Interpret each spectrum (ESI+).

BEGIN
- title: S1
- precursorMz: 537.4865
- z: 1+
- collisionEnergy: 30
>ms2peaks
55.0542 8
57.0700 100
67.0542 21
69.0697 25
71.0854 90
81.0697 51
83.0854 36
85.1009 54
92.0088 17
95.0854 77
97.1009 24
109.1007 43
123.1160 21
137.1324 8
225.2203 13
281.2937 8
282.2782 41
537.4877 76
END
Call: Ion formula probably C34H65O4+. Elutes at 25.5 min.
Peak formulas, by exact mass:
- 55.0542: C4H7+
- 57.0700: C4H9+
- 67.0542: C5H7+
- 69.0697: C5H9+
- 71.0854: C5H11+
- 81.0697: C6H9+
- 83.0854: C6H11+
- 85.1009: C6H13+
- 95.0854: C7H11+
- 97.1009: C7H13+
- 109.1007: C8H13+
- 123.1160: C9H15+
- 137.1324: C10H17+
- 225.2203: C15H29O+
- 537.4877: C34H65O4+ (precursor)

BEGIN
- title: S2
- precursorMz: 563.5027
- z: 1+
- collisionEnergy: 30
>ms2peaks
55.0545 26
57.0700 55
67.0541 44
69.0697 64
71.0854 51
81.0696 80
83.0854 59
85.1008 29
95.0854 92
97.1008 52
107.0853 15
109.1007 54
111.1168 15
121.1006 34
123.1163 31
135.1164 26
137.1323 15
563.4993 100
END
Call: Ion formula C36H67O4+; adduct and structure open. Class: Glycerolipids. Confidence 0.99. Elutes at 25.7 min.
Peak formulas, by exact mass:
- 55.0545: C4H7+
- 57.0700: C4H9+
- 67.0541: C5H7+
- 69.0697: C5H9+
- 71.0854: C5H11+
- 81.0696: C6H9+
- 83.0854: C6H11+
- 85.1008: C6H13+
- 95.0854: C7H11+
- 97.1008: C7H13+
- 107.0853: C8H11+
- 109.1007: C8H13+
- 111.1168: C8H15+
- 121.1006: C9H13+
- 123.1163: C9H15+
- 135.1164: C10H15+
- 137.1323: C10H17+
- 563.4993: C36H67O4+ (precursor)

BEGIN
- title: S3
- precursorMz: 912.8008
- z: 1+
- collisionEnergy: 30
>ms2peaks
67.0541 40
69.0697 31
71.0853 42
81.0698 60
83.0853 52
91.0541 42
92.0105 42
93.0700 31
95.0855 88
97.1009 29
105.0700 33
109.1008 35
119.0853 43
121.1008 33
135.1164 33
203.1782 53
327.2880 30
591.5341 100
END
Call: C58H106NO6+; most likely C58H102O6 as [M+NH4]+. No structure assigned. Confidence 0.98. Elutes at 25.7 min.
Peak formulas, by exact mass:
- 67.0541: C5H7+
- 69.0697: C5H9+
- 71.0853: C5H11+
- 81.0698: C6H9+
- 83.0853: C6H11+
- 91.0541: C7H7+
- 93.0700: C7H9+
- 95.0855: C7H11+
- 97.1009: C7H13+
- 105.0700: C8H9+
- 109.1008: C8H13+
- 119.0853: C9H11+
- 121.1008: C9H13+
- 135.1164: C10H15+
- 203.1782: C15H23+
- 327.2880: C20H39O3+
- 591.5341: C38H71O4+

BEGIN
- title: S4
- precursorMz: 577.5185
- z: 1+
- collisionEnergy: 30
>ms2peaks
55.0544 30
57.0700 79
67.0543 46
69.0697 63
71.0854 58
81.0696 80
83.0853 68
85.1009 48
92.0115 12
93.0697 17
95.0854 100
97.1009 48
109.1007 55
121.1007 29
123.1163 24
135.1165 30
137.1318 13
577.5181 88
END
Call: Ion formula C37H69O4+; adduct and structure open. Class: Glycerolipids. Confidence 1.00. Elutes at 25.5 min.
Peak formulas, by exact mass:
- 55.0544: C4H7+
- 57.0700: C4H9+
- 67.0543: C5H7+
- 69.0697: C5H9+
- 71.0854: C5H11+
- 81.0696: C6H9+
- 83.0853: C6H11+
- 85.1009: C6H13+
- 93.0697: C7H9+
- 95.0854: C7H11+
- 97.1009: C7H13+
- 109.1007: C8H13+
- 121.1007: C9H13+
- 123.1163: C9H15+
- 135.1165: C10H15+
- 137.1318: C10H17+
- 577.5181: C37H69O4+ (precursor)

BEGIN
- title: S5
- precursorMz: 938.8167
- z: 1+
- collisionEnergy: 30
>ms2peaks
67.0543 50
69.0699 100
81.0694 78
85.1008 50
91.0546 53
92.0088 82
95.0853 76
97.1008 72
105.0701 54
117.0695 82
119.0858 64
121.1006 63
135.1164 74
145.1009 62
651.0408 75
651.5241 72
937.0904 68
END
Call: C60H108NO6+; most likely C60H104O6 as [M+NH4]+. No structure assigned. Confidence 1.00. Elutes at 25.6 min.
Peak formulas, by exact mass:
- 67.0543: C5H7+
- 69.0699: C5H9+
- 81.0694: C6H9+
- 85.1008: C6H13+
- 91.0546: C7H7+
- 95.0853: C7H11+
- 97.1008: C7H13+
- 105.0701: C8H9+
- 117.0695: C9H9+
- 119.0858: C9H11+
- 121.1006: C9H13+
- 135.1164: C10H15+
- 145.1009: C11H13+

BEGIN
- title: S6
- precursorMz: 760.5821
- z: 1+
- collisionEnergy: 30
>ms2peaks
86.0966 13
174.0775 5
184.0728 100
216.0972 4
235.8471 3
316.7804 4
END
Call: [M+H]+ of PC 34:1, C42H82NO8P (rule-based lipid annotation). Elutes at 25.7 min.
Peak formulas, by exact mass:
- 86.0966: C5H12N+
- 184.0728: C5H15NO4P+

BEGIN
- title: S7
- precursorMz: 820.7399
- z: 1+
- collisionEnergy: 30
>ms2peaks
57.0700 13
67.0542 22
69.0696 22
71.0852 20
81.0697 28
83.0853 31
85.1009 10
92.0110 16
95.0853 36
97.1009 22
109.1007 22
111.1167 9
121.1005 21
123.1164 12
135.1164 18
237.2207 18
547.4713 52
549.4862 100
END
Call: Lipid: TG 48:2 (C51H94O6, [M+NH4]+). Elutes at 25.5 min.
Peak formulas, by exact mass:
- 57.0700: C4H9+
- 67.0542: C5H7+
- 69.0696: C5H9+
- 71.0852: C5H11+
- 81.0697: C6H9+
- 83.0853: C6H11+
- 85.1009: C6H13+
- 95.0853: C7H11+
- 97.1009: C7H13+
- 109.1007: C8H13+
- 111.1167: C8H15+
- 121.1005: C9H13+
- 123.1164: C9H15+
- 135.1164: C10H15+
- 237.2207: C16H29O+
- 547.4713: C35H63O4+
- 549.4862: C35H65O4+

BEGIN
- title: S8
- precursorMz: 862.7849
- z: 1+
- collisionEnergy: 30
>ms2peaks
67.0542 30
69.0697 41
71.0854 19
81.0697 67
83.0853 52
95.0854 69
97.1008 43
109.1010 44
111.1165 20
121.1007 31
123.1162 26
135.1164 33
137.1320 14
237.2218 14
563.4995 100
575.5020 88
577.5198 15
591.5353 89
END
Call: Level 3: TG 51:2 | C54H100O6 | [M+NH4]+. Elutes at 25.7 min.
Peak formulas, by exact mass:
- 67.0542: C5H7+
- 69.0697: C5H9+
- 71.0854: C5H11+
- 81.0697: C6H9+
- 83.0853: C6H11+
- 95.0854: C7H11+
- 97.1008: C7H13+
- 109.1010: C8H13+
- 111.1165: C8H15+
- 121.1007: C9H13+
- 123.1162: C9H15+
- 135.1164: C10H15+
- 137.1320: C10H17+
- 575.5020: C37H67O4+
- 591.5353: C38H71O4+

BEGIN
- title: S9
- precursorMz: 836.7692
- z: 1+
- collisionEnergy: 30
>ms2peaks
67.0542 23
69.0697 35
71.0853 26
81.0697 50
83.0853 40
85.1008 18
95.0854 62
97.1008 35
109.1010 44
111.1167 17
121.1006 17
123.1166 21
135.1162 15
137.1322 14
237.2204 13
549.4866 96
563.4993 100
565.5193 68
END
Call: [M+NH4]+ of TG 49:1, C52H98O6 (rule-based lipid annotation). Elutes at 25.5 min.
Peak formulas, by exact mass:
- 67.0542: C5H7+
- 69.0697: C5H9+
- 71.0853: C5H11+
- 81.0697: C6H9+
- 83.0853: C6H11+
- 85.1008: C6H13+
- 95.0854: C7H11+
- 97.1008: C7H13+
- 109.1010: C8H13+
- 111.1167: C8H15+
- 121.1006: C9H13+
- 123.1166: C9H15+
- 135.1162: C10H15+
- 137.1322: C10H17+
- 237.2204: C16H29O+
- 549.4866: C35H65O4+
- 565.5193: C36H69O4+

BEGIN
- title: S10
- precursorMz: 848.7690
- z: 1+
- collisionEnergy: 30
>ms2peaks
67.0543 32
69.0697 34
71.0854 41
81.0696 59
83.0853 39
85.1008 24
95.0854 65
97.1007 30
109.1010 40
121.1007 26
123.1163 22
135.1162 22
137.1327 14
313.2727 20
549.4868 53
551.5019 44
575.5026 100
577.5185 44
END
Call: triacylglycerol; TG 50:2; C53H98O6; [M+NH4]+. Elutes at 25.7 min.
Peak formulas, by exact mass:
- 67.0543: C5H7+
- 69.0697: C5H9+
- 71.0854: C5H11+
- 81.0696: C6H9+
- 83.0853: C6H11+
- 85.1008: C6H13+
- 95.0854: C7H11+
- 97.1007: C7H13+
- 109.1010: C8H13+
- 121.1007: C9H13+
- 123.1163: C9H15+
- 135.1162: C10H15+
- 137.1327: C10H17+
- 313.2727: C19H37O3+
- 549.4868: C35H65O4+
- 551.5019: C35H67O4+
- 575.5026: C37H67O4+
- 577.5185: C37H69O4+

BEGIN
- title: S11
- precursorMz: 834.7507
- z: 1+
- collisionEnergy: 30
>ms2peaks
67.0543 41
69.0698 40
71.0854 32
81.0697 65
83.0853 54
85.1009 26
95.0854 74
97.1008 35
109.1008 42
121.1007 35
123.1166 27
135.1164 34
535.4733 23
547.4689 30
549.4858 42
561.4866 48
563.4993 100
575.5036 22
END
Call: [M+NH4]+ of TG 49:2, C52H96O6 (rule-based lipid annotation). Elutes at 25.5 min.
Peak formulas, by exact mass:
- 67.0543: C5H7+
- 69.0698: C5H9+
- 71.0854: C5H11+
- 81.0697: C6H9+
- 83.0853: C6H11+
- 85.1009: C6H13+
- 95.0854: C7H11+
- 97.1008: C7H13+
- 109.1008: C8H13+
- 121.1007: C9H13+
- 123.1166: C9H15+
- 135.1164: C10H15+
- 547.4689: C35H63O4+
- 549.4858: C35H65O4+
- 561.4866: C36H65O4+
- 575.5036: C37H67O4+

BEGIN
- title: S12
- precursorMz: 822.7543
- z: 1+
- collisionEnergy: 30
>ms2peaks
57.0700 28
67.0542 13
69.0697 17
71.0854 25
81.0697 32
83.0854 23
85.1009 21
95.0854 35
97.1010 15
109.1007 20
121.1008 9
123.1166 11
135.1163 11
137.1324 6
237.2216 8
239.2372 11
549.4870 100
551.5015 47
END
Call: Level 3: TG 48:1 | C51H96O6 | [M+NH4]+. Elutes at 25.6 min.
Peak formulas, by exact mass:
- 57.0700: C4H9+
- 67.0542: C5H7+
- 69.0697: C5H9+
- 71.0854: C5H11+
- 81.0697: C6H9+
- 83.0854: C6H11+
- 85.1009: C6H13+
- 95.0854: C7H11+
- 97.1010: C7H13+
- 109.1007: C8H13+
- 121.1008: C9H13+
- 123.1166: C9H15+
- 135.1163: C10H15+
- 137.1324: C10H17+
- 237.2216: C16H29O+
- 239.2372: C16H31O+
- 549.4870: C35H65O4+
- 551.5015: C35H67O4+

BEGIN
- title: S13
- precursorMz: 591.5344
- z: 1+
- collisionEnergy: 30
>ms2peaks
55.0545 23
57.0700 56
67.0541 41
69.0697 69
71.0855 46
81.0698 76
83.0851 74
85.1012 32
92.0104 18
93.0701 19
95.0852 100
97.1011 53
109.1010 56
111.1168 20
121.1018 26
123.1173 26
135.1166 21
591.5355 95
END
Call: Ion formula C38H71O4+; adduct and structure open. Confidence 1.00. Elutes at 25.7 min.
Peak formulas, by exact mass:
- 55.0545: C4H7+
- 57.0700: C4H9+
- 67.0541: C5H7+
- 69.0697: C5H9+
- 71.0855: C5H11+
- 81.0698: C6H9+
- 83.0851: C6H11+
- 85.1012: C6H13+
- 93.0701: C7H9+
- 95.0852: C7H11+
- 97.1011: C7H13+
- 109.1010: C8H13+
- 111.1168: C8H15+
- 121.1018: C9H13+
- 123.1173: C9H15+
- 135.1166: C10H15+
- 591.5355: C38H71O4+ (precursor)

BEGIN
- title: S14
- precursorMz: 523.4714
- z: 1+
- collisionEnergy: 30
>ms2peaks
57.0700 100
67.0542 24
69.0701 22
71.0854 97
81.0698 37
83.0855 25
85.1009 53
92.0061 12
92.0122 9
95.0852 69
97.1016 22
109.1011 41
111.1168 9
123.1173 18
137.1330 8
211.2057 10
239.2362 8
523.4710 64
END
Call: Ion formula C33H63O4+; adduct and structure open. Confidence 1.00. Elutes at 25.7 min.
Peak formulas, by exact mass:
- 57.0700: C4H9+
- 67.0542: C5H7+
- 69.0701: C5H9+
- 71.0854: C5H11+
- 81.0698: C6H9+
- 83.0855: C6H11+
- 85.1009: C6H13+
- 95.0852: C7H11+
- 97.1016: C7H13+
- 109.1011: C8H13+
- 111.1168: C8H15+
- 123.1173: C9H15+
- 137.1330: C10H17+
- 211.2057: C14H27O+
- 239.2362: C16H31O+
- 523.4710: C33H63O4+ (precursor)

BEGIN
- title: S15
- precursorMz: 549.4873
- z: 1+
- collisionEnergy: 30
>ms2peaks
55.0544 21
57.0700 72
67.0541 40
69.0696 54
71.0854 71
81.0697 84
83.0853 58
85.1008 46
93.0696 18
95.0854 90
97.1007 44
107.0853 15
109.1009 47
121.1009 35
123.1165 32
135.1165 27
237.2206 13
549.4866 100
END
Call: Ion formula C35H65O4+; adduct and structure open. Class: Glycerolipids. Confidence 1.00. Elutes at 25.6 min.
Peak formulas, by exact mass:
- 55.0544: C4H7+
- 57.0700: C4H9+
- 67.0541: C5H7+
- 69.0696: C5H9+
- 71.0854: C5H11+
- 81.0697: C6H9+
- 83.0853: C6H11+
- 85.1008: C6H13+
- 93.0696: C7H9+
- 95.0854: C7H11+
- 97.1007: C7H13+
- 107.0853: C8H11+
- 109.1009: C8H13+
- 121.1009: C9H13+
- 123.1165: C9H15+
- 135.1165: C10H15+
- 237.2206: C16H29O+
- 549.4866: C35H65O4+ (precursor)

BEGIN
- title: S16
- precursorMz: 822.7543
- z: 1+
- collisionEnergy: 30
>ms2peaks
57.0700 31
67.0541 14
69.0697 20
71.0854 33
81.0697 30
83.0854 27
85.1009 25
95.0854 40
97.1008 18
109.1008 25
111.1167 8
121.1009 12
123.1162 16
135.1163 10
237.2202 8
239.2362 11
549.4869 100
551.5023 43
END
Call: Lipid: TG 48:1 (C51H96O6, [M+NH4]+). Elutes at 25.5 min.
Peak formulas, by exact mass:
- 57.0700: C4H9+
- 67.0541: C5H7+
- 69.0697: C5H9+
- 71.0854: C5H11+
- 81.0697: C6H9+
- 83.0854: C6H11+
- 85.1009: C6H13+
- 95.0854: C7H11+
- 97.1008: C7H13+
- 109.1008: C8H13+
- 111.1167: C8H15+
- 121.1009: C9H13+
- 123.1162: C9H15+
- 135.1163: C10H15+
- 237.2202: C16H29O+
- 239.2362: C16H31O+
- 549.4869: C35H65O4+
- 551.5023: C35H67O4+

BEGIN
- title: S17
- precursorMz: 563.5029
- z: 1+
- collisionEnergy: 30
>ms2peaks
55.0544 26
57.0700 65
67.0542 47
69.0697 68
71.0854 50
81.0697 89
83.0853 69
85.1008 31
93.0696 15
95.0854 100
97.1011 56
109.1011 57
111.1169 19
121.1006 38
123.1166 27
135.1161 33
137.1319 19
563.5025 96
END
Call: Ion formula C36H67O4+; adduct and structure open. Class: Glycerolipids. Confidence 0.99. Elutes at 25.6 min.
Peak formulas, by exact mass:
- 55.0544: C4H7+
- 57.0700: C4H9+
- 67.0542: C5H7+
- 69.0697: C5H9+
- 71.0854: C5H11+
- 81.0697: C6H9+
- 83.0853: C6H11+
- 85.1008: C6H13+
- 93.0696: C7H9+
- 95.0854: C7H11+
- 97.1011: C7H13+
- 109.1011: C8H13+
- 111.1169: C8H15+
- 121.1006: C9H13+
- 123.1166: C9H15+
- 135.1161: C10H15+
- 137.1319: C10H17+
- 563.5025: C36H67O4+ (precursor)

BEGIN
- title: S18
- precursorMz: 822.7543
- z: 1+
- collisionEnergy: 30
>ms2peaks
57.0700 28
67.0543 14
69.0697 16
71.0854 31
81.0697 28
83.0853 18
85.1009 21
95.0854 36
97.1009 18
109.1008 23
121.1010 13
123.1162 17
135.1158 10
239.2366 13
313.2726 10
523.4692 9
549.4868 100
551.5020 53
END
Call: Level 3: TG 48:1 | C51H96O6 | [M+NH4]+. Elutes at 25.7 min.
Peak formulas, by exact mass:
- 57.0700: C4H9+
- 67.0543: C5H7+
- 69.0697: C5H9+
- 71.0854: C5H11+
- 81.0697: C6H9+
- 83.0853: C6H11+
- 85.1009: C6H13+
- 95.0854: C7H11+
- 97.1009: C7H13+
- 109.1008: C8H13+
- 121.1010: C9H13+
- 123.1162: C9H15+
- 135.1158: C10H15+
- 239.2366: C16H31O+
- 313.2726: C19H37O3+
- 523.4692: C33H63O4+
- 549.4868: C35H65O4+
- 551.5020: C35H67O4+

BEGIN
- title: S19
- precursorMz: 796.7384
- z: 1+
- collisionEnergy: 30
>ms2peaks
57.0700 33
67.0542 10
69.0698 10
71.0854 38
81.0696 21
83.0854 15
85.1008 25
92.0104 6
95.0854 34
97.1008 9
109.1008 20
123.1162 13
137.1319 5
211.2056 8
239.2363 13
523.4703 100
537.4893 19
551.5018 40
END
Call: [M+NH4]+ of TG 46:0, C49H94O6 (rule-based lipid annotation). Elutes at 25.7 min.
Peak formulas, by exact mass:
- 57.0700: C4H9+
- 67.0542: C5H7+
- 69.0698: C5H9+
- 71.0854: C5H11+
- 81.0696: C6H9+
- 83.0854: C6H11+
- 85.1008: C6H13+
- 95.0854: C7H11+
- 97.1008: C7H13+
- 109.1008: C8H13+
- 123.1162: C9H15+
- 137.1319: C10H17+
- 211.2056: C14H27O+
- 239.2363: C16H31O+
- 523.4703: C33H63O4+
- 551.5018: C35H67O4+

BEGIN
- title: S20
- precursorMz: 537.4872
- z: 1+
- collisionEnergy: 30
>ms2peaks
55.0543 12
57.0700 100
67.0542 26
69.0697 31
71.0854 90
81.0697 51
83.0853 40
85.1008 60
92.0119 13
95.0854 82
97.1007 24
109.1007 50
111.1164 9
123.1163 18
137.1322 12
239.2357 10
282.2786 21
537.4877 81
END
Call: Ion formula C34H65O4+; adduct and structure open. Confidence 1.00. Elutes at 25.6 min.
Peak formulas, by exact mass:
- 55.0543: C4H7+
- 57.0700: C4H9+
- 67.0542: C5H7+
- 69.0697: C5H9+
- 71.0854: C5H11+
- 81.0697: C6H9+
- 83.0853: C6H11+
- 85.1008: C6H13+
- 95.0854: C7H11+
- 97.1007: C7H13+
- 109.1007: C8H13+
- 111.1164: C8H15+
- 123.1163: C9H15+
- 137.1322: C10H17+
- 239.2357: C16H31O+
- 537.4877: C34H65O4+ (precursor)

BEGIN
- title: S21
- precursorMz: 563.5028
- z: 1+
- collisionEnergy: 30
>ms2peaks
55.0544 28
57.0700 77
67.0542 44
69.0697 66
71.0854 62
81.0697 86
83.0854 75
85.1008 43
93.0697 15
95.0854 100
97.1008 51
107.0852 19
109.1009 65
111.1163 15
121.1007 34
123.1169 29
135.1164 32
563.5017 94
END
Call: Ion formula C36H67O4+; adduct and structure open. Confidence 0.99. Elutes at 25.5 min.
Peak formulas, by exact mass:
- 55.0544: C4H7+
- 57.0700: C4H9+
- 67.0542: C5H7+
- 69.0697: C5H9+
- 71.0854: C5H11+
- 81.0697: C6H9+
- 83.0854: C6H11+
- 85.1008: C6H13+
- 93.0697: C7H9+
- 95.0854: C7H11+
- 97.1008: C7H13+
- 107.0852: C8H11+
- 109.1009: C8H13+
- 111.1163: C8H15+
- 121.1007: C9H13+
- 123.1169: C9H15+
- 135.1164: C10H15+
- 563.5017: C36H67O4+ (precursor)

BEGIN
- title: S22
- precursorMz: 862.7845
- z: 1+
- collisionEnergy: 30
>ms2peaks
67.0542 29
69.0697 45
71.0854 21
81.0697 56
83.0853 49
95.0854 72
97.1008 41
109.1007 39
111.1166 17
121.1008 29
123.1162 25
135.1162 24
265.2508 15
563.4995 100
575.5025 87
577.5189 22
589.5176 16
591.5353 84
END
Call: triacylglycerol; TG 51:2; C54H100O6; [M+NH4]+. Elutes at 25.6 min.
Peak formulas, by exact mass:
- 67.0542: C5H7+
- 69.0697: C5H9+
- 71.0854: C5H11+
- 81.0697: C6H9+
- 83.0853: C6H11+
- 95.0854: C7H11+
- 97.1008: C7H13+
- 109.1007: C8H13+
- 111.1166: C8H15+
- 121.1008: C9H13+
- 123.1162: C9H15+
- 135.1162: C10H15+
- 575.5025: C37H67O4+
- 577.5189: C37H69O4+
- 589.5176: C38H69O4+
- 591.5353: C38H71O4+

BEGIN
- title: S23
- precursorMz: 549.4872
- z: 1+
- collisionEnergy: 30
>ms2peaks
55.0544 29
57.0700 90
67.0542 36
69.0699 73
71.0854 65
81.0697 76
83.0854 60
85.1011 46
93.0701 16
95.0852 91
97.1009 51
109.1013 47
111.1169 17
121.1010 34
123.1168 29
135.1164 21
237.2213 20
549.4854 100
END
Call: Ion formula C35H65O4+; adduct and structure open. Confidence 1.00. Elutes at 25.7 min.
Peak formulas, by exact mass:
- 55.0544: C4H7+
- 57.0700: C4H9+
- 67.0542: C5H7+
- 69.0699: C5H9+
- 71.0854: C5H11+
- 81.0697: C6H9+
- 83.0854: C6H11+
- 85.1011: C6H13+
- 93.0701: C7H9+
- 95.0852: C7H11+
- 97.1009: C7H13+
- 109.1013: C8H13+
- 111.1169: C8H15+
- 121.1010: C9H13+
- 123.1168: C9H15+
- 135.1164: C10H15+
- 237.2213: C16H29O+
- 549.4854: C35H65O4+ (precursor)

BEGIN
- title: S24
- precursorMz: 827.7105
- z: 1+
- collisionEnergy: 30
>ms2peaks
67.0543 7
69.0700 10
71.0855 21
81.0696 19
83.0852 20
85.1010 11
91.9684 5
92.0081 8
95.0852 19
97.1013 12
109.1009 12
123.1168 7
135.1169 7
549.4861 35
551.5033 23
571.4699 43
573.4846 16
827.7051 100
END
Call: C51H96NaO6+; most likely C51H96O6 as [M+Na]+. No structure assigned. Confidence 0.92. Elutes at 25.7 min.
Peak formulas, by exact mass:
- 67.0543: C5H7+
- 69.0700: C5H9+
- 71.0855: C5H11+
- 81.0696: C6H9+
- 83.0852: C6H11+
- 85.1010: C6H13+
- 95.0852: C7H11+
- 97.1013: C7H13+
- 109.1009: C8H13+
- 123.1168: C9H15+
- 135.1169: C10H15+
- 549.4861: C35H65O4+
- 551.5033: C35H67O4+
- 571.4699: C35H64NaO4+
- 827.7051: C51H96NaO6+ (precursor)

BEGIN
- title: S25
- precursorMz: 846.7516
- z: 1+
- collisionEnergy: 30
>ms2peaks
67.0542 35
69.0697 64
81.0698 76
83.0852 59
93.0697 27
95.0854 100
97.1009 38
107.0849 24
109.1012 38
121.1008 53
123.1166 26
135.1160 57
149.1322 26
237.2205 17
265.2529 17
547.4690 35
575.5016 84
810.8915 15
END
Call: [M+NH4]+ of TG 50:3, C53H96O6 (rule-based lipid annotation). Elutes at 25.6 min.
Peak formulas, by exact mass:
- 67.0542: C5H7+
- 69.0697: C5H9+
- 81.0698: C6H9+
- 83.0852: C6H11+
- 93.0697: C7H9+
- 95.0854: C7H11+
- 97.1009: C7H13+
- 107.0849: C8H11+
- 109.1012: C8H13+
- 121.1008: C9H13+
- 123.1166: C9H15+
- 135.1160: C10H15+
- 149.1322: C11H17+
- 237.2205: C16H29O+
- 265.2529: C18H33O+
- 547.4690: C35H63O4+
- 575.5016: C37H67O4+

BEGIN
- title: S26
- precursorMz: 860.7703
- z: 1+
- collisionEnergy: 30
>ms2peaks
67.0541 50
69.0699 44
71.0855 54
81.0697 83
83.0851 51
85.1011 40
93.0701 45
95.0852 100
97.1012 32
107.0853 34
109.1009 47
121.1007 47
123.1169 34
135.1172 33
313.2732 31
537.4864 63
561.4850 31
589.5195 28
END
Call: Level 3: TG 51:3 | C54H98O6 | [M+NH4]+. Elutes at 25.5 min.
Peak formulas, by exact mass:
- 67.0541: C5H7+
- 69.0699: C5H9+
- 71.0855: C5H11+
- 81.0697: C6H9+
- 83.0851: C6H11+
- 85.1011: C6H13+
- 93.0701: C7H9+
- 95.0852: C7H11+
- 97.1012: C7H13+
- 107.0853: C8H11+
- 109.1009: C8H13+
- 121.1007: C9H13+
- 123.1169: C9H15+
- 135.1172: C10H15+
- 313.2732: C19H37O3+
- 537.4864: C34H65O4+
- 561.4850: C36H65O4+
- 589.5195: C38H69O4+

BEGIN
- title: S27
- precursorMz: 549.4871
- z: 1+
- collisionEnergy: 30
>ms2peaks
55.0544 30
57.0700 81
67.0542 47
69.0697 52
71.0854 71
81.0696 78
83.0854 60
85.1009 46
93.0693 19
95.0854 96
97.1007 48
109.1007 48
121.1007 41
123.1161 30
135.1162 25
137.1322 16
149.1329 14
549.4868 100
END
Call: Ion formula C35H65O4+; adduct and structure open. Confidence 1.00. Elutes at 25.5 min.
Peak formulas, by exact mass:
- 55.0544: C4H7+
- 57.0700: C4H9+
- 67.0542: C5H7+
- 69.0697: C5H9+
- 71.0854: C5H11+
- 81.0696: C6H9+
- 83.0854: C6H11+
- 85.1009: C6H13+
- 93.0693: C7H9+
- 95.0854: C7H11+
- 97.1007: C7H13+
- 109.1007: C8H13+
- 121.1007: C9H13+
- 123.1161: C9H15+
- 135.1162: C10H15+
- 137.1322: C10H17+
- 149.1329: C11H17+
- 549.4868: C35H65O4+ (precursor)

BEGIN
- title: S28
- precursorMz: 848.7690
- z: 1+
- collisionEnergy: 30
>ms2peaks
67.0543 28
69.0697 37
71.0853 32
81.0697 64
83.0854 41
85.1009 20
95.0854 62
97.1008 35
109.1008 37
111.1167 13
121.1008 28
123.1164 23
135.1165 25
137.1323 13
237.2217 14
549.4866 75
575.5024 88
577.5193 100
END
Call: Level 3: TG 50:2 | C53H98O6 | [M+NH4]+. Sum composition; the individual chains are not resolved. Elutes at 25.6 min.
Peak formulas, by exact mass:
- 67.0543: C5H7+
- 69.0697: C5H9+
- 71.0853: C5H11+
- 81.0697: C6H9+
- 83.0854: C6H11+
- 85.1009: C6H13+
- 95.0854: C7H11+
- 97.1008: C7H13+
- 109.1008: C8H13+
- 111.1167: C8H15+
- 121.1008: C9H13+
- 123.1164: C9H15+
- 135.1165: C10H15+
- 137.1323: C10H17+
- 549.4866: C35H65O4+
- 575.5024: C37H67O4+
- 577.5193: C37H69O4+

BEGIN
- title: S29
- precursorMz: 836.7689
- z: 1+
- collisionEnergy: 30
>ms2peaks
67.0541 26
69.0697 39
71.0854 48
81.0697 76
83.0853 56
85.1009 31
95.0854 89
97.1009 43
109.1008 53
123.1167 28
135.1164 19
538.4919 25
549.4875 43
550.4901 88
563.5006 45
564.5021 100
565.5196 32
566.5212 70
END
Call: [M+NH4]+ of TG 49:1, C52H98O6 (rule-based lipid annotation). Elutes at 25.6 min.
Peak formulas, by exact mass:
- 67.0541: C5H7+
- 69.0697: C5H9+
- 71.0854: C5H11+
- 81.0697: C6H9+
- 83.0853: C6H11+
- 85.1009: C6H13+
- 95.0854: C7H11+
- 97.1009: C7H13+
- 109.1008: C8H13+
- 123.1167: C9H15+
- 135.1164: C10H15+
- 549.4875: C35H65O4+
- 563.5006: C36H67O4+
- 565.5196: C36H69O4+

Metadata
Organism: Mus musculus
Instrument: Thermo Q Exactive Orbitrap
Dose: 100 uM
Treatment: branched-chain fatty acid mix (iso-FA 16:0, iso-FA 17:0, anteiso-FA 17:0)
Genotype: wild type
Time: 96 h
Material: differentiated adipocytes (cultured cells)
Strain: 3T3-L1
Data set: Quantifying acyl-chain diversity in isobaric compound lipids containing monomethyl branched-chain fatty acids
